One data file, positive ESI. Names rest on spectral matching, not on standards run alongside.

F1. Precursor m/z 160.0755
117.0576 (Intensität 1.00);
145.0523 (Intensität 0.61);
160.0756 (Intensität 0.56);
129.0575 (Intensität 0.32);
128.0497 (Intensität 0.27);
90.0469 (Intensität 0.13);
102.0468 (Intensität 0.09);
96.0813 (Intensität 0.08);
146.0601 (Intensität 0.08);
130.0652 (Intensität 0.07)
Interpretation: Composition C10H10NO+; not identified further. (p = 1.00). Observed at 8.7 min.
Fragment ions: 146.0601: C9H8NO+ loss of CH2; 145.0523: C9H7NO+•; 130.0652: C9H8N+ loss of CH2O; 129.0575: C9H7N+•; 128.0497: C9H6N+ loss of CH4O; 117.0576: C8H7N+•; 90.0469: C7H6+•

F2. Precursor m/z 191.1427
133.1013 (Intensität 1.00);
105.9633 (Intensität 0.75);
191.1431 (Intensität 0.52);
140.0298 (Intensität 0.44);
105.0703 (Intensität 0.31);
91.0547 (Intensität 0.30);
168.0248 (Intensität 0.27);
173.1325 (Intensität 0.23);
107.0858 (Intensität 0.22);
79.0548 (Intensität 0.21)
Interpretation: Composition C13H19O+; not identified further. (p = 0.92). Observed at 8.7 min.
Fragment ions: 191.1431: C13H19O+ precursor; 173.1325: C13H17+ loss of H2O; 133.1013: C10H13+ loss of C3H6O; 107.0858: C8H11+ loss of C5H8O; 105.0703: C8H9+ loss of C5H10O; 91.0547: C7H7+; 79.0548: C6H7+
Candidates for C13H18O [M+H]+, with the chance of each: 4-(2,6,6-trimethylcyclohex-2-en-1-ylidene)but-3-en-2-one, CC(=O)C=C=C1C(C)=CCCC1(C)C, p=0.11; 4-(6,6-dimethyl-2-bicyclo[3.1.1]hept-2-enyl)but-3-en-2-one, CC(=O)C=CC1=CCC2CC1C2(C)C, p=0.07; not listed, p=0.82

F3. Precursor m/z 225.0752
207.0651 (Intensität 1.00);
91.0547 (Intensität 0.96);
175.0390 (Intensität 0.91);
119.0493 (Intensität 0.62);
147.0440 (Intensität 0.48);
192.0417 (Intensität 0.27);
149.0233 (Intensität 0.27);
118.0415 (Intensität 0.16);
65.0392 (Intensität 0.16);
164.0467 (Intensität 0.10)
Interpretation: [M+H]+ of Sinapic acid (C11H12O5); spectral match. COc1cc(C=CC(=O)O)cc(OC)c1O. Compound class: Phenylpropanoids and polyketides > Cinnamic acids and derivatives. Observed at 8.8 min.
Fragment ions: 207.0651: C11H11O4+ loss of H2O; 192.0417: C10H8O4+•; 175.0390: C10H7O3+ loss of CH6O2; 164.0467: C9H8O3+•; 149.0233: C8H5O3+ loss of C3H8O2; 147.0440: C9H7O2+ coumaroyl acylium; 119.0493: C8H7O+; 118.0415: C8H6O+•; 91.0547: C7H7+ benzyl/tropylium; 65.0392: C5H5+

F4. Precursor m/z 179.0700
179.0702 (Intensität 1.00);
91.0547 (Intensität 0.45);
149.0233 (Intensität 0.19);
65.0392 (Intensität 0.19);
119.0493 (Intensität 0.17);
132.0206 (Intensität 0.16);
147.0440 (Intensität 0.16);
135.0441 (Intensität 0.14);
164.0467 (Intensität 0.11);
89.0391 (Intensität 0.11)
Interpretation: Composition C10H11O3+; not identified further. (p = 1.00). Observed at 8.8 min.
Fragment ions: 179.0702: C10H11O3+ precursor; 164.0467: C9H8O3+•; 149.0233: C8H5O3+ loss of C2H6; 147.0440: C9H7O2+ loss of CH4O; 135.0441: C8H7O2+ loss of C2H4O; 119.0493: C8H7O+ loss of C2H4O2; 91.0547: C7H7+ loss of C3H4O3; 89.0391: C7H5+ loss of C3H6O3; 65.0392: C5H5+

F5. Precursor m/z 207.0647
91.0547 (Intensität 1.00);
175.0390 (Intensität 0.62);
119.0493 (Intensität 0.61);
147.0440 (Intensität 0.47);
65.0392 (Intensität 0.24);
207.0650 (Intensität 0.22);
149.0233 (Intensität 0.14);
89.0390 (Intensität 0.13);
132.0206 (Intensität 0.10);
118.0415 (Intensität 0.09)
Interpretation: Composition C11H11O4+; not identified further. Class: Cinnamic acids and derivatives. (p = 1.00). Observed at 8.8 min.
Fragment ions: 207.0650: C11H11O4+ precursor; 175.0390: C10H7O3+ loss of CH4O; 149.0233: C8H5O3+ loss of C3H6O; 147.0440: C9H7O2+ loss of C2H4O2; 119.0493: C8H7O+ loss of C3H4O3; 91.0547: C7H7+; 89.0390: C7H5+; 65.0392: C5H5+

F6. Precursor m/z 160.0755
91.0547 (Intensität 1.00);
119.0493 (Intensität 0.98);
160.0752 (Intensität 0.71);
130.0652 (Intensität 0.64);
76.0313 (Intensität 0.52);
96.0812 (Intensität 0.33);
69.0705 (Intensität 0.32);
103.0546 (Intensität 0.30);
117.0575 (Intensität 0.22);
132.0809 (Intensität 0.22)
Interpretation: Composition C10H10NO+; not identified further. (p = 0.99). Observed at 8.9 min.
Fragment ions: 132.0809: C9H10N+ loss of CO; 130.0652: C9H8N+ loss of CH2O; 119.0493: C8H7O+ loss of C2H3N; 117.0575: C8H7N+•; 103.0546: C8H7+ loss of C2H3NO; 91.0547: C7H7+ loss of C3H3NO; 76.0313: C6H4+•

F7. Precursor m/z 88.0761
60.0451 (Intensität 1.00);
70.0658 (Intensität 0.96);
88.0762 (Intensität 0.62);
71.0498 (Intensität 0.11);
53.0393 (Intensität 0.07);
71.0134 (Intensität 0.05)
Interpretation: Ion C4H10NO+, likely [M+H]+ of C4H9NO; structure open. (p = 0.91). Observed at 8.9 min.
Fragment ions: 88.0762: C4H10NO+ precursor; 71.0498: C4H7O+ loss of NH3; 70.0658: C4H8N+ loss of H2O; 60.0451: C2H6NO+ loss of C2H4; 53.0393: C4H5+ loss of H2O + NH3
Candidates for C4H9NO [M+H]+, with the chance of each: N-ethylacetamide, CCNC(C)=O, p=0.41; 3-methylazetidin-2-ol, CC1CNC1O, p=0.06; 1-methylazetidin-2-ol, CN1CCC1O, p=0.06; 2-methylazetidin-2-ol, CC1(O)CCN1, p=0.04; not listed, p=0.43

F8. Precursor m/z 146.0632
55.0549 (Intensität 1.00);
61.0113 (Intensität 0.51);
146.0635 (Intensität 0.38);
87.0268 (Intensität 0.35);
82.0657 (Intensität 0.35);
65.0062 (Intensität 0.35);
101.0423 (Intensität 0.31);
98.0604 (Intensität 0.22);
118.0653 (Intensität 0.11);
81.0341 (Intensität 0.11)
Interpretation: Composition C6H12NOS+; not identified further. Class: Sulfoxides. (p = 1.00). Observed at 8.9 min.
Fragment ions: 146.0635: C6H12NOS+ precursor; 101.0423: C5H9S+ loss of CH3NO; 98.0604: C5H8NO+ loss of CH4S; 87.0268: C4H7S+ loss of C2H5NO; 82.0657: C5H8N+ loss of CH4OS; 81.0341: C5H5O+ loss of CH7NS; 65.0062: CH5OS+ loss of C5H7N; 61.0113: C2H5S+ loss of C4H7NO; 55.0549: C4H7+ loss of C2H5NOS

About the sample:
Source: Arabidopsis thaliana
Mass spectrometer: Q Exactive
Study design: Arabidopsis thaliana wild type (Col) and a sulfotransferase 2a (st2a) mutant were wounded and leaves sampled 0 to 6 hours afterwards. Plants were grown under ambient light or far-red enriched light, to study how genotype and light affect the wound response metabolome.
Run details: extract: methanol-water (1:1); treatment: wounding; time: 1 h after wounding; method: C18 reverse phase, positive ESI, Q Exactive; genotype: sulfotransferase 2a mutant; setting: ambient light; material: leaves
Data set: Athaliana WT mutant 0-6h positive mode
Accession: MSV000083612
